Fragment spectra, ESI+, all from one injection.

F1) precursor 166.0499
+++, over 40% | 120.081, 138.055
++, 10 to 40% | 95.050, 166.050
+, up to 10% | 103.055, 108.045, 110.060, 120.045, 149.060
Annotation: The ion is C8H8NO3+. Observed at 7.0 min.
Candidates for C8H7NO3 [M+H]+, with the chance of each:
  2-(1-methyl-6-oxo-3-pyridinyl)-2-oxoacetaldehyde, Cn1cc(C(=O)C=O)ccc1=O 0.11
  5-Pyridoxolactone, Cc1ncc2c(c1O)COC2=O 0.04
  other 0.85

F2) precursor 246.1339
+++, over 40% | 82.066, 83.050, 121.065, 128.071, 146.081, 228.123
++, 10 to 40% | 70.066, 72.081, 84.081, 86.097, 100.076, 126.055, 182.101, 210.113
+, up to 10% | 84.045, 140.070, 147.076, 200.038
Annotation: Likely formula C11H19NO5 ([M+H]+, ion C11H20NO5+). Observed at 7.0 min.

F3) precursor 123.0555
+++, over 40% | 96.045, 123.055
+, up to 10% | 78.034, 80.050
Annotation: Likely formula C6H6N2O ([M+H]+, ion C6H7N2O+). Class: Pyridines and derivatives. Observed at 7.0 min.
Candidates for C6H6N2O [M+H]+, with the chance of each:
  Nicotinamide, NC(=O)c1cccnc1 0.25
  Picolinamide, NC(=O)c1ccccn1 0.11
  other 0.64

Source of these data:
Sample origin: Streptomyces cattleya
Instrument: Q Exactive
Study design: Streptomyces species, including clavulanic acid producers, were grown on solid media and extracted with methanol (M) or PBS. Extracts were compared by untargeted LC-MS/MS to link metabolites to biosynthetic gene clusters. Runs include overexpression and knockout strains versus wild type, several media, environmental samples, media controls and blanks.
Medium: R5A
Genotype: wild type
Extract: methanol
Study: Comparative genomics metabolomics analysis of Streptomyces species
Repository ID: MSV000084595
